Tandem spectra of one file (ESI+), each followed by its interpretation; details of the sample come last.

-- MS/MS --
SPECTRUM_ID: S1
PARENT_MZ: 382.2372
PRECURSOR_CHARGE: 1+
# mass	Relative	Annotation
91.054	2
93.070	4	C7H9+
103.054	4	C8H7+
105.070	1
121.064	78	C8H9O+
122.068	7
126.055	2
135.116	1
170.097	1
185.133	3
187.147	2
230.154	2
245.153	3	C16H21O2+ loss of C8H11NO
246.112	3	C14H16NO3+ loss of C10H16
262.179	2
326.174	2
334.216	4	C23H28NO+ loss of CH4O2
350.211	2
362.269	2
380.222	5
380.279	2
382.237	100	C24H32NO3+ (precursor)
Interpretation: Composition C24H32NO3+; not identified further. (p = 0.92). Elutes at 9.8 min.

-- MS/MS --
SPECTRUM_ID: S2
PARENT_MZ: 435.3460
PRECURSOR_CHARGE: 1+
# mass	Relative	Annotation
81.070	12	C6H9+
93.070	10	C7H9+
95.086	28	C7H11+
107.085	18	C8H11+
109.101	20	C8H13+
121.101	10
123.116	11	C9H15+
135.116	10
145.101	9	C11H13+
157.100	12	C12H13+
163.148	10	C12H19+
175.112	9	C12H15O+
219.211	29	C16H27+
237.221	29	C16H29O+ loss of C11H18O3
263.200	9	C17H27O2+ loss of C10H20O2
381.315	17	C27H41O+ loss of 3 H2O
399.325	100	C27H43O2+ loss of 2 H2O
400.329	29
417.274	10
417.336	73	C27H45O3+ loss of H2O
418.340	22
435.347	17	C27H47O4+ (precursor)
Interpretation: Composition C27H47O4+; not identified further. (p = 1.00). Elutes at 9.4 min.

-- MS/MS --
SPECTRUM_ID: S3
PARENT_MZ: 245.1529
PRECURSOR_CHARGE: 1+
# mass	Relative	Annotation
79.055	5	C6H7+ loss of C10H14O2
91.055	8	C7H7+ loss of C9H14O2
93.070	11	C7H9+ loss of C9H12O2
105.070	17	C8H9+ loss of C8H12O2
107.085	6	C8H11+ loss of C8H10O2
128.062	11	C10H8+•
129.069	16	C10H9+ loss of C6H12O2
131.085	6	C10H11+ loss of C6H10O2
142.078	8
143.085	40	C11H11+ loss of C5H10O2
144.090	5
155.085	6	C12H11+ loss of C4H10O2
156.092	7
157.100	15	C12H13+ loss of C4H8O2
170.109	11	C13H14+•
171.080	5	C12H11O+ loss of C4H10O
171.115	5
185.132	99	C14H17+ loss of C2H4O2
186.136	14
195.116	5	C15H15+ loss of CH6O2
213.127	27	C15H17O+ loss of CH4O
245.153	100	C16H21O2+ (precursor)
Interpretation: Composition C16H21O2+; not identified further. (p = 1.00). Elutes at 9.7 min.

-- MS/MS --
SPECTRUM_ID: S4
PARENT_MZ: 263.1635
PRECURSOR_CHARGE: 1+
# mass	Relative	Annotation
81.070	6	C6H9+ loss of C10H14O3
91.054	6	C7H7+ loss of C9H16O3
93.070	21	C7H9+ loss of C9H14O3
105.070	13	C8H9+ loss of C8H14O3
119.085	14	C9H11+ loss of C7H12O3
121.101	83
122.104	8
143.085	8	C11H11+ loss of C5H12O3
145.101	10	C11H13+ loss of C5H10O3
157.100	6	C12H13+ loss of C4H10O3
159.116	11	C12H15+ loss of C4H8O3
161.132	8	C12H17+ loss of C4H6O3
185.132	18	C14H17+ loss of C2H6O3
187.148	8	C14H19+ loss of C2H4O3
189.127	15	C13H17O+ loss of C3H6O2
203.142	58	C14H19O+ loss of C2H4O2
204.146	8
213.127	8	C15H17O+ loss of CH6O2
231.137	100	C15H19O2+ loss of CH4O
232.141	16
245.153	14	C16H21O2+ loss of H2O
263.163	8	C16H23O3+ (precursor)
Interpretation: Composition C16H23O3+; not identified further. (p = 1.00). Elutes at 9.7 min.

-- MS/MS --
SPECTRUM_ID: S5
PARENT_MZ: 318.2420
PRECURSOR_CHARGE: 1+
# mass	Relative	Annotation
88.112	11	C5H14N+
105.070	12	C8H9+
119.085	20	C9H11+ loss of C11H21NO2
145.101	15	C11H13+ loss of C9H19NO2
152.070	28	C8H10NO2+ loss of C12H22
159.116	18	C12H15+ loss of C8H17NO2
161.132	67	C12H17+ loss of C8H15NO2
171.116	25	C13H15+ loss of C7H17NO2
173.132	13	C13H17+ loss of C7H15NO2
175.147	24	C13H19+ loss of C7H13NO2
185.132	29	C14H17+ loss of C6H15NO2
189.127	30	C13H17O+ loss of C7H15NO
203.143	23	C14H19O+ loss of C6H13NO
231.137	100	C15H19O2+ loss of C5H13N
232.140	17
232.170	14	C15H22NO+ loss of C5H10O
260.164	15	C16H22NO2+ loss of C4H10
288.194	17	C18H26NO2+ loss of C2H6
292.190	15
300.232	18	C20H30NO+ loss of H2O
316.208	22
318.242	61	C20H32NO2+ (precursor)
Interpretation: C20H32NO2+; most likely C20H31NO2 as [M+H]+. No structure assigned. (p = 0.84). Elutes at 9.6 min.

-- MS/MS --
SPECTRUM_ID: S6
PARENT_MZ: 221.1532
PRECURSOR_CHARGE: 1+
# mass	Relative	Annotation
81.070	5	C6H9+ loss of C8H12O2
91.055	15	C7H7+ loss of C7H14O2
93.070	16	C7H9+ loss of C7H12O2
95.086	14	C7H11+ loss of C7H10O2
97.065	5	C6H9O+ loss of C8H12O
105.070	84	C8H9+ loss of C6H12O2
106.073	9
107.085	12	C8H11+ loss of C6H10O2
119.085	61	C9H11+ loss of C5H10O2
120.090	6
121.101	7
131.086	6	C10H11+ loss of C4H10O2
133.101	17	C10H13+ loss of C4H8O2
135.117	12
151.076	6
159.117	8	C12H15+ loss of C2H6O2
161.132	100	C12H17+ loss of C2H4O2
162.136	11
175.148	11	C13H19+ loss of CH2O2
203.144	5	C14H19O+ loss of H2O
219.174	24
221.153	22	C14H21O2+ (precursor)
Interpretation: C14H21O2+; most likely C14H20O2 as [M+H]+. No structure assigned. (p = 0.80). Elutes at 9.4 min.

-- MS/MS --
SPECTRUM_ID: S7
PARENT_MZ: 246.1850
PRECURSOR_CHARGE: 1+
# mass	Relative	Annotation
93.070	6	C7H9+ loss of C9H15NO
96.044	4	C5H6NO+ loss of C11H18
105.069	4	C8H9+ loss of C8H15NO
107.086	6	C8H11+ loss of C8H13NO
110.060	37	C6H8NO+ loss of C10H16
143.085	4	C11H11+ loss of C5H13NO
185.132	4	C14H17+ loss of C2H7NO
246.185	100	C16H24NO+ (precursor)
Interpretation: Composition C16H24NO+; not identified further. (p = 0.98). Elutes at 9.9 min.

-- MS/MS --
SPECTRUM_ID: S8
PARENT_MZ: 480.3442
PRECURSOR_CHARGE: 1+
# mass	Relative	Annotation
104.106	3
109.004	2
150.067	24
168.078	100	C5H15NO3P+
169.081	5
184.073	2
242.115	5	C8H21NO5P+
244.971	3
462.333	5	C24H49NO5P+ loss of H2O
477.346	4
480.344	63	C24H51NO6P+ (precursor)
Interpretation: Composition C24H51NO6P+; not identified further. Class: Glycerophospholipids. (p = 0.99). Elutes at 9.9 min.
Possible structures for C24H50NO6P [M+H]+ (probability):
  CCCCCCCCCCCCCCCC(=O)OCC(O)COP(=O)([O-])CC[N+](C)(C)C, p=12%
  CCCCCCCCCCCCCCCC(=O)OCC(O)COP([O-])OCC[N+](C)(C)C, p=7%
  other, p=81%

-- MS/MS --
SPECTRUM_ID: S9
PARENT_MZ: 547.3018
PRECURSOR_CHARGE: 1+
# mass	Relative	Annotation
184.073	13	C9H12O4+•
285.146	100	C16H22NaO3+
285.273	1
286.149	18
287.152	2
303.156	1
Interpretation: Composition C32H44NaO6+; not identified further. (p = 0.96). Elutes at 9.7 min.

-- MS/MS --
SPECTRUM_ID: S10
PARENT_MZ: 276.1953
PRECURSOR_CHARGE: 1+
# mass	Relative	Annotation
82.066	3
91.054	2
93.070	4	C7H9+ loss of C10H17NO2
105.070	2
107.086	5	C8H11+ loss of C9H15NO2
109.064	2
110.060	8	C6H8NO+ loss of C11H18O
119.085	2
121.101	3
125.047	14	C6H7NO2+•
126.054	5	C6H8NO2+ loss of C11H18
135.116	4
138.055	76	C7H8NO2+ loss of C10H18
139.058	6
140.070	42	C7H10NO2+ loss of C10H16
141.074	3
145.100	2
150.091	3	C9H12NO+ loss of C8H14O
192.102	2
244.169	5	C16H22NO+ loss of CH4O
274.180	42
276.195	100	C17H26NO2+ (precursor)
Interpretation: C17H26NO2+; most likely C17H25NO2 as [M+H]+. No structure assigned. (p = 0.93). Elutes at 9.5 min.

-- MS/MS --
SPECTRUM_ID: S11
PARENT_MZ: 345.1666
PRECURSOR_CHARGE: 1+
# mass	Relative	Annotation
185.132	5	C14H17+ loss of C4H9NaO5
285.146	100	C16H22NaO3+ loss of C2H4O2
286.148	17
300.231	6
316.189	11
345.166	7	C18H26NaO5+ (precursor)
Interpretation: C18H26NaO5+; most likely C18H26O5 as [M+Na]+. No structure assigned. (p = 0.99). Elutes at 10.1 min.

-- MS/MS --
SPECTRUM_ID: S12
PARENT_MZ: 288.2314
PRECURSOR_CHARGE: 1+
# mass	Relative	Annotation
93.070	5	C7H9+ loss of C12H21NO
96.044	15	C5H6NO+ loss of C14H24
105.070	3	C8H9+ loss of C11H21NO
107.085	4	C8H11+ loss of C11H19NO
110.060	3	C6H8NO+ loss of C13H22
152.070	10
152.107	34	C9H14NO+ loss of C10H16
153.111	3
286.149	11
286.180	4
288.232	100	C19H30NO+ (precursor)
Interpretation: Composition C19H30NO+; not identified further. (p = 0.98). Elutes at 10.4 min.

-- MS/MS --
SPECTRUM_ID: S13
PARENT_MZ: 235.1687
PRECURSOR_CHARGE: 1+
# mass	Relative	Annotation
79.054	3	C6H7+ loss of C9H16O2
81.033	4	C5H5O+ loss of C10H18O
81.070	7	C6H9+ loss of C9H14O2
91.054	6	C7H7+ loss of C8H16O2
93.070	7	C7H9+ loss of C8H14O2
95.085	5	C7H11+ loss of C8H12O2
99.044	27	C5H7O2+ loss of C10H16
105.069	13	C8H9+ loss of C7H14O2
107.085	10	C8H11+ loss of C7H12O2
119.085	7	C9H11+ loss of C6H12O2
121.101	4
131.085	5	C10H11+ loss of C5H12O2
133.101	5	C10H13+ loss of C5H10O2
135.116	6
145.101	3	C11H13+ loss of C4H10O2
149.131	3
161.096	3	C11H13O+ loss of C4H10O
173.132	11	C13H17+ loss of C2H6O2
189.163	4	C14H21+ loss of CH2O2
217.157	3	C15H21O+ loss of H2O
233.153	15
235.168	100	C15H23O2+ (precursor)
Interpretation: Composition C15H23O2+; not identified further. (p = 1.00). Elutes at 10.5 min.

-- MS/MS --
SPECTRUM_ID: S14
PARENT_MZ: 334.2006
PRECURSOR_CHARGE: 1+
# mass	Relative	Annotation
93.070	6	C7H9+
105.070	5	C8H9+
119.049	3
119.085	5	C9H11+
121.101	5
122.060	3
143.085	10	C11H11+ loss of C8H17NO4
150.091	3
157.101	5	C12H13+ loss of C7H15NO4
182.080	3
185.132	27	C14H17+ loss of C5H11NO4
186.135	4
213.127	11	C15H17O+ loss of C4H11NO3
214.158	3
242.153	19	C16H20NO+ loss of C3H8O3
243.157	3
270.149	6	C17H20NO2+ loss of C2H8O2
274.180	2
302.174	100	C18H24NO3+ loss of CH4O
303.178	19
304.181	2
334.201	18	C19H28NO4+ (precursor)
Interpretation: C19H28NO4+; most likely C19H27NO4 as [M+H]+. No structure assigned. (p = 0.96). Elutes at 9.8 min.

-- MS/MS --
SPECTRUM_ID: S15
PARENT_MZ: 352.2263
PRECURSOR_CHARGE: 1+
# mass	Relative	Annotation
81.070	4	C6H9+
91.054	4	C7H7+
93.070	15	C7H9+
105.070	24	C8H9+
107.085	5	C8H11+
109.065	5	C7H9O+
111.080	10	C7H11O+
119.086	7	C9H11+
121.064	7	C8H9O+
121.101	12
122.096	18	C8H12N+
137.059	7	C8H9O2+
139.075	21	C8H11O2+
145.101	5	C11H13+
159.117	4	C12H15+ loss of C11H15NO2
161.132	6	C12H17+ loss of C11H13NO2
185.132	5	C14H17+ loss of C9H13NO2
203.143	11	C14H19O+ loss of C9H11NO
231.137	33	C15H19O2+ loss of C8H11N
232.141	5
316.227	4
352.227	100	C23H30NO2+ (precursor)
Interpretation: C23H30NO2+; most likely C23H29NO2 as [M+H]+. No structure assigned. (p = 0.91). Elutes at 10.3 min.

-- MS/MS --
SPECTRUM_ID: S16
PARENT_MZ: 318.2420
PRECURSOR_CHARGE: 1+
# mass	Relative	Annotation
88.112	11	C5H14N+
93.070	15	C7H9+
95.086	6	C7H11+
105.070	10	C8H9+
111.080	9	C7H11O+
119.086	7	C9H11+ loss of C11H21NO2
121.101	10
131.085	5	C10H11+ loss of C10H21NO2
133.101	6	C10H13+ loss of C10H19NO2
137.059	5	C8H9O2+ loss of C12H23N
139.075	21	C8H11O2+ loss of C12H21N
143.086	5	C11H11+ loss of C9H21NO2
145.101	6	C11H13+ loss of C9H19NO2
159.116	6	C12H15+ loss of C8H17NO2
161.131	8	C12H17+ loss of C8H15NO2
171.116	6	C13H15+ loss of C7H17NO2
173.133	5	C13H17+ loss of C7H15NO2
185.132	7	C14H17+ loss of C6H15NO2
203.142	10	C14H19O+ loss of C6H13NO
231.138	44	C15H19O2+ loss of C5H13N
232.140	6
318.242	100	C20H32NO2+ (precursor)
Interpretation: C20H32NO2+; most likely C20H31NO2 as [M+H]+. No structure assigned. Class: Prenol lipids. (p = 0.92). Elutes at 10.1 min.

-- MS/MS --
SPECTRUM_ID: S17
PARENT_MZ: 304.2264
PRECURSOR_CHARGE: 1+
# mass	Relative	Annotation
81.070	6	C6H9+
93.070	12	C7H9+
105.070	7	C8H9+ loss of C11H21NO2
119.085	13	C9H11+ loss of C10H19NO2
121.101	65
122.104	6
137.132	7	C10H17+ loss of C9H13NO2
145.101	11	C11H13+ loss of C8H17NO2
157.100	6	C12H13+ loss of C7H17NO2
159.116	12	C12H15+ loss of C7H15NO2
161.132	8	C12H17+ loss of C7H13NO2
168.101	6	C9H14NO2+ loss of C10H16
171.116	6	C13H15+ loss of C6H15NO2
185.132	12	C14H17+ loss of C5H13NO2
187.148	5	C14H19+ loss of C5H11NO2
189.127	11	C13H17O+ loss of C6H13NO
203.142	32	C14H19O+ loss of C5H11NO
213.127	5
231.137	77	C15H19O2+ loss of C4H11N
232.141	11
302.174	10
304.226	100	C19H30NO2+ (precursor)
Interpretation: Composition C19H30NO2+; not identified further. (p = 0.99). Elutes at 9.8 min.

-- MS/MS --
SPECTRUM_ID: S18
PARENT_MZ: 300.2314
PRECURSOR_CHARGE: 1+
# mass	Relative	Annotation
91.054	4	C7H7+
93.070	9	C7H9+
105.070	6	C8H9+ loss of C12H21NO
110.060	7	C6H8NO+ loss of C14H22
119.085	9	C9H11+ loss of C11H19NO
121.101	20
131.085	4	C10H11+ loss of C10H19NO
133.101	4	C10H13+ loss of C10H17NO
166.123	6	C10H16NO+ loss of C10H14
180.138	5	C11H18NO+ loss of C9H12
206.154	8	C13H20NO+ loss of C7H10
232.169	4	C15H22NO+ loss of C5H8
257.153	4
300.232	100	C20H30NO+ (precursor)
Interpretation: Composition C20H30NO+; not identified further. (p = 1.00). Elutes at 10.7 min.

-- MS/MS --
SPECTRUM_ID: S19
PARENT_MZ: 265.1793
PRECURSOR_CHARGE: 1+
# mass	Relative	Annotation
81.070	3
91.055	5	C7H7+ loss of C9H18O3
93.070	33	C7H9+ loss of C9H16O3
99.044	3
105.070	5	C8H9+ loss of C8H16O3
107.085	15	C8H11+ loss of C8H14O3
119.085	5	C9H11+ loss of C7H14O3
131.085	6	C10H11+ loss of C6H14O3
135.117	96
136.120	10
145.101	6	C11H13+ loss of C5H12O3
149.096	3
171.116	4	C13H15+ loss of C3H10O3
173.132	4
185.132	5	C14H17+ loss of C2H8O3
187.148	7	C14H19+ loss of C2H6O3
205.159	49	C14H21O+ loss of C2H4O2
206.162	6
231.137	11	C15H19O2+ loss of CH6O
233.153	100	C15H21O2+ loss of CH4O
234.156	16
265.179	3	C16H25O3+ (precursor)
Interpretation: C16H25O3+; most likely C16H24O3 as [M+H]+. No structure assigned. (p = 0.99). Elutes at 9.5 min.
Possible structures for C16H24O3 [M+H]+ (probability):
  COC(=O)CCCC(=O)C12CC3CC(CC(C3)C1)C2 (in silico), p=8%
  methyl 3-(1-adamantyl)-2,2-dimethyl-3-oxopropanoate, COC(=O)C(C)(C)C(=O)C12CC3CC(CC(C3)C1)C2, p=4%
  other, p=88%

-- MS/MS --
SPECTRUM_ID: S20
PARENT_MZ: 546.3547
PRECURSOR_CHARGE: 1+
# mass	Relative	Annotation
86.096	12	C5H12N+
104.107	51	C5H14NO+
105.110	3
124.999	13	C2H6O4P+
135.117	1
138.055	2
164.070	1
166.062	4	C5H13NO3P+
184.073	100	C5H15NO4P+
185.076	6
258.110	2
274.180	1
285.145	8	C11H26O6P+
286.180	4	C18H24NO2+
287.161	5	C11H28O6P+
300.195	1
336.195	3
528.344	3
529.348	1
546.355	100	C28H53NO7P+ (precursor)
Interpretation: Lipid: LPC 20:3 (C28H52NO7P, [M+H]+). Double-bond position and branching are not determined. Elutes at 10.0 min.

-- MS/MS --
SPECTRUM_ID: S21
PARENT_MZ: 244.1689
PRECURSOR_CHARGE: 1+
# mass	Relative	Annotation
105.070	1	C8H9+ loss of C8H13NO
108.044	2	C6H6NO+ loss of C10H16
122.096	3	C8H12N+ loss of C8H10O
134.060	4	C8H8NO+ loss of C8H14
135.067	1
136.075	1	C8H10NO+ loss of C8H12
137.083	2
144.080	6	C10H10N+ loss of C6H12O
146.059	1	C9H8NO+ loss of C7H14
150.091	10	C9H12NO+ loss of C7H10
151.096	1
160.075	2	C10H10NO+ loss of C6H12
161.083	25	C10H11NO+•
162.086	2
200.106	2	C13H14NO+ loss of C3H8
212.143	5	C15H18N+ loss of CH4O
214.122	10	C14H16NO+ loss of C2H6
215.126	2
228.138	4	C15H18NO+ loss of CH4
229.146	18	C15H19NO+•
230.149	3
244.169	100	C16H22NO+ (precursor)
Interpretation: Composition C16H22NO+; not identified further. (p = 0.97). Elutes at 10.1 min.

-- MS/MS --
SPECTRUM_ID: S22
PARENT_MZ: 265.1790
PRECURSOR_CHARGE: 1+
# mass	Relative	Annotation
81.070	8	C6H9+ loss of C10H16O3
93.070	8	C7H9+ loss of C9H16O3
105.070	100	C8H9+ loss of C8H16O3
106.073	9
111.044	33	C6H7O2+ loss of C10H18O
119.085	13	C9H11+ loss of C7H14O3
121.101	15
131.086	21	C10H11+ loss of C6H14O3
143.085	8	C11H11+ loss of C5H14O3
145.101	14	C11H13+ loss of C5H12O3
159.080	9
161.095	23	C11H13O+ loss of C5H12O2
171.116	62	C13H15+ loss of C3H10O3
172.120	9
173.132	80	C13H17+ loss of C3H8O3
174.136	10
187.147	9	C14H19+ loss of C2H6O3
203.142	9	C14H19O+ loss of C2H6O2
215.142	25	C15H19O+ loss of CH6O2
231.138	16	C15H19O2+ loss of CH6O
233.153	74	C15H21O2+ loss of CH4O
234.156	12
Interpretation: Composition C16H25O3+; not identified further. (p = 1.00). Elutes at 10.0 min.

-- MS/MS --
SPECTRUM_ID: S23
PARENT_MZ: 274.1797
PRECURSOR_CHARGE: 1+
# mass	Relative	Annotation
80.050	1
82.065	3
92.049	1
93.058	2
93.070	2
107.085	2
110.060	12	C6H8NO+ loss of C11H16O
125.047	3
135.117	2
138.055	100	C7H8NO2+ loss of C10H16
139.058	8
140.070	8	C7H10NO2+ loss of C10H14
152.070	1
166.085	2
180.102	1
192.102	1
244.170	1
274.180	59	C17H24NO2+ (precursor)
Interpretation: Ion formula probably C17H24NO2+. (p = 0.61). Elutes at 9.5 min.

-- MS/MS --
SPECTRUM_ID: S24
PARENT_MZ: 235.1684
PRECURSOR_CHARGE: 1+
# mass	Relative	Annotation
79.054	3	C6H7+ loss of C9H16O2
81.034	3	C5H5O+ loss of C10H18O
81.070	6	C6H9+ loss of C9H14O2
91.054	5	C7H7+ loss of C8H16O2
93.070	6	C7H9+ loss of C8H14O2
95.085	4	C7H11+ loss of C8H12O2
99.044	27	C5H7O2+ loss of C10H16
105.070	9	C8H9+ loss of C7H14O2
107.085	8	C8H11+ loss of C7H12O2
119.085	5	C9H11+ loss of C6H12O2
121.101	3
123.116	3	C9H15+ loss of C6H8O2
131.085	3	C10H11+ loss of C5H12O2
133.101	4	C10H13+ loss of C5H10O2
135.117	4
149.132	3	C11H17+ loss of C4H6O2
161.096	3	C11H13O+ loss of C4H10O
173.132	6	C13H17+ loss of C2H6O2
179.106	3	C11H15O2+ loss of C4H8
189.163	3	C14H21+ loss of CH2O2
233.153	12
235.169	100	C15H23O2+ (precursor)
Interpretation: C15H23O2+; most likely C15H22O2 as [M+H]+. No structure assigned. (p = 0.94). Elutes at 10.1 min.

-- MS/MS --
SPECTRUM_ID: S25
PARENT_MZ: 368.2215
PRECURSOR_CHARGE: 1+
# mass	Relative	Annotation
91.054	3	C7H7+
93.070	5	C7H9+
95.086	3	C7H11+
103.054	3	C8H7+
105.070	3	C8H9+
107.085	6	C8H11+
109.101	4	C8H13+
119.086	5	C9H11+
121.065	46	C8H9O+
121.101	12
122.068	3
135.117	4
161.132	21	C12H17+
162.135	2
175.148	2	C13H19+ loss of C10H11NO3
177.163	10	C13H21+ loss of C10H9NO3
185.132	2	C14H17+ loss of C9H13NO3
340.227	7	C22H30NO2+ loss of CO
368.221	100	C23H30NO3+ (precursor)
Interpretation: Composition C23H30NO3+; not identified further. (p = 1.00). Elutes at 10.0 min.

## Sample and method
Organism: Dysidea (sponge)
Preparation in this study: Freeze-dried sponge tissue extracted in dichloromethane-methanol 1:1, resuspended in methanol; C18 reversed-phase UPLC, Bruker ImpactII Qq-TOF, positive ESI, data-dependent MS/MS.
Setting: Solomon Islands
Material: frozen sponge tissue
Method: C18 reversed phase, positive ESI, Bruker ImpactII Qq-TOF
Extract: dichloromethane-methanol (1:1)
Study: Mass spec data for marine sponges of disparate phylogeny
Tags: Marine sponge, Natural products
Repository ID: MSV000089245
